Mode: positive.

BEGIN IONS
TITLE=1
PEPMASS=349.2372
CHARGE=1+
349.238 999 C21H33O4+ precursor
331.229 141
314.218 72
313.215 184 C21H29O2+ (2 H2O lost)
295.205 147 C21H27O+ (3 H2O lost)
289.179 161
285.184 68
267.210 72
243.174 96
225.164 72
185.132 65 C14H17+ (C7H16O4 lost)
173.132 80 C13H17+ (C8H16O4 lost)
171.117 105 C13H15+ (C8H18O4 lost)
159.117 126 C12H15+ (C9H18O4 lost)
157.101 82 C12H13+ (C9H20O4 lost)
147.117 310 C11H15+
145.101 139 C11H13+
135.117 83 C10H15+
133.101 132 C10H13+
131.085 99 C10H11+
121.101 102
119.085 107 C9H11+
109.101 89 C8H13+
107.085 170 C8H11+
105.070 134 C8H9+
95.086 152 C7H11+
93.070 84 C7H9+
81.070 176 C6H9+
END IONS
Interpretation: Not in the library, but it fragments like Ciprostene (CCCCCC(O)C=CC1C(O)CC2(C)CC(=CCCCC(=O)O)CC12) offset by -16.0313 = -CH4. That gives C21H32O4 ([M+H]+). Treat the relationship as a lead only. tR 168 s.

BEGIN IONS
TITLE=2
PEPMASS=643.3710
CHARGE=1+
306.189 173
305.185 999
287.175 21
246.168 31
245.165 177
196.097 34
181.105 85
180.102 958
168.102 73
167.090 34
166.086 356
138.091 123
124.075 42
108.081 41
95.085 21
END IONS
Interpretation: Not annotated. tR 174 s.

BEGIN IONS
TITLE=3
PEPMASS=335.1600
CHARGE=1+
317.210 42
304.136 133
303.133 632 C16H19N2O4+ (CH4O lost)
299.200 46
289.215 61
286.126 94
285.123 503 C16H17N2O3+ (CH6O2 lost)
271.205 50
259.144 61 C15H19N2O2+ (C2H4O3 lost)
258.132 185
257.128 999 C15H17N2O2+ (C2H6O3 lost)
253.196 45
243.113 105 C14H15N2O2+ (C3H8O3 lost)
229.134 86 C14H17N2O+ (C3H6O4 lost)
211.116 37
210.112 296 C11H16NO3+ (C6H7NO2 lost)
147.117 79 C11H15+ (C6H8N2O5 lost)
145.101 43 C11H13+ (C6H10N2O5 lost)
133.101 49 C10H13+
121.101 40
119.085 40
111.080 57 C7H11O+
109.101 45 C8H13+
107.086 45 C8H11+
105.070 39
95.085 59 C7H11+
93.070 40 C7H9+
81.070 44 C6H9+
END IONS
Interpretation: Ion C17H23N2O5+, likely [M+H]+ of C17H22N2O5; structure open. Estimated probability 0.96. tR 182 s.

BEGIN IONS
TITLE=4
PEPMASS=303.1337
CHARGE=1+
303.133 171 C16H19N2O4+ precursor
286.200 33
286.127 100
285.123 556 C16H17N2O3+ (H2O lost)
284.221 88
268.191 46
258.207 48
258.132 140
258.111 54
257.128 894 C15H17N2O2+ (CH2O2 lost)
244.117 31
243.113 177 C14H15N2O2+ (C2H4O2 lost)
240.196 162
229.134 152 C14H17N2O+ (C2H2O3 lost)
222.185 131
220.079 42
212.107 29
181.105 117
180.102 999 C10H14NO2+ (C6H5NO2 lost)
138.091 52 C8H12NO+ (C8H7NO3 lost)
124.076 222 C7H10NO+ (C9H9NO3 lost)
121.101 39
107.086 37
104.071 54 C4H10NO2+ (C12H9NO2 lost)
95.085 56 C7H11+
93.070 34
81.070 53 C6H9+
74.024 33
END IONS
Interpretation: The ion is C16H19N2O4+. Estimated probability 0.99. tR 182 s.

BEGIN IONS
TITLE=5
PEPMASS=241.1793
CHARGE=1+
241.178 188 C14H25O3+ precursor
223.169 360 C14H23O2+ (H2O lost)
205.159 563 C14H21O+ (2 H2O lost)
187.148 465 C14H19+ (3 H2O lost)
178.167 162
177.164 990 C13H21+ (CH2O2 + H2O lost)
163.148 181 C12H19+ (C2H6O3 lost)
149.096 161
145.101 142 C11H13+ (C3H12O3 lost)
135.117 382 C10H15+ (C4H10O3 lost)
135.081 132
133.101 133
131.085 165 C10H11+ (C4H14O3 lost)
121.101 999
119.086 148 C9H11+ (C5H14O3 lost)
111.044 152 C6H7O2+ (C8H18O lost)
109.101 341 C8H13+ (C6H12O3 lost)
107.086 409 C8H11+ (C6H14O3 lost)
101.060 127 C5H9O2+ (C9H16O lost)
97.101 218 C7H13+ (C7H12O3 lost)
95.086 679 C7H11+ (C7H14O3 lost)
93.070 553 C7H9+ (C7H16O3 lost)
83.086 127 C6H11+ (C8H14O3 lost)
81.070 520 C6H9+ (C8H16O3 lost)
79.054 203 C6H7+ (C8H18O3 lost)
69.070 235 C5H9+ (C9H16O3 lost)
67.055 322 C5H7+ (C9H18O3 lost)
55.055 305 C4H7+ (C10H18O3 lost)
END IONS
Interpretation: The ion is C14H25O3+. Estimated probability 0.99. tR 183 s.

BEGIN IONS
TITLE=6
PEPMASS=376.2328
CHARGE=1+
359.225 234
358.222 989 C18H32NO6+ (H2O lost)
341.215 228
340.212 999 C18H30NO5+ (2 H2O lost)
323.205 75
322.201 365 C18H28NO4+ (3 H2O lost)
304.190 49 C18H26NO3+ (H8O4 lost)
294.206 50 C17H28NO3+ (CH6O4 lost)
276.195 46 C17H26NO2+ (CH8O5 lost)
232.094 44
212.164 56 C12H22NO2+ (C6H12O5 lost)
167.144 49 C11H19O+
166.159 61 C11H20N+
164.092 72 C6H14NO4+
149.133 147 C11H17+
146.081 419 C6H12NO3+
128.071 496 C6H10NO2+
111.044 134 C6H7O2+
110.060 225 C6H8NO+
107.085 63 C8H11+
95.086 53 C7H11+
93.070 55 C7H9+
83.086 59 C6H11+
83.049 49 C5H7O+
82.065 81 C5H8N+
81.070 64 C6H9+
69.070 60 C5H9+
67.055 46 C5H7+
END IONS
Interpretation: Ion C18H34NO7+, likely [M+H]+ of C18H33NO7; structure open. Estimated probability 0.95. tR 186 s.

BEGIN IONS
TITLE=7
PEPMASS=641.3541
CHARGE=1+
333.062 101
322.184 180
321.181 999 C17H25N2O4+
304.173 94
303.170 503 C17H23N2O3+
293.185 123 C16H25N2O3+
285.159 27
276.178 50
275.175 313 C16H23N2O2+
261.159 28
233.165 35
196.097 227 C10H14NO3+
179.090 31
178.086 366 C10H12NO2+
169.105 56
168.102 685 C9H14NO2+
151.095 31
150.091 372 C9H12NO+
136.076 38
126.091 176 C7H12NO+
108.081 183 C7H10N+
83.086 40 C6H11+
55.055 22
END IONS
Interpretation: The ion is C34H49N4O8+. This ion alone may not settle the call. Estimated probability 0.94. tR 187 s.

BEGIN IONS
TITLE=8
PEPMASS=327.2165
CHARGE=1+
327.215 263 C18H31O5+ precursor
310.201 264
292.194 439
291.194 999 C18H27O3+ (2 H2O lost)
273.184 532 C18H25O2+ (3 H2O lost)
195.101 772 C11H15O3+ (C7H16O2 lost)
177.091 817 C11H13O2+ (C7H18O3 lost)
157.101 271 C12H13+ (C6H18O5 lost)
149.096 661 C10H13O+ (C8H18O4 lost)
145.101 248 C11H13+ (C7H18O5 lost)
141.127 279 C9H17O+ (C9H14O4 lost)
137.096 257 C9H13O+ (C9H18O4 lost)
135.080 304 C9H11O+ (C9H20O4 lost)
133.101 323 C10H13+ (C8H18O5 lost)
131.085 468 C10H11+ (C8H20O5 lost)
123.080 479 C8H11O+
121.101 307
119.086 348 C9H11+
109.101 253 C8H13+
107.086 333 C8H11+
105.070 268 C8H9+
99.080 337 C6H11O+
95.086 628 C7H11+
93.070 352 C7H9+
83.086 250 C6H11+
81.070 374 C6H9+
71.086 344 C5H11+
67.055 270 C5H7+
END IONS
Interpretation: The ion is C18H31O5+. This ion alone may not settle the call. Estimated probability 0.96. tR 199 s.

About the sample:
Source: Rattus norvegicus
Mass spectrometer: Q Exactive
Material: feces
Data set: ONR RatStudy
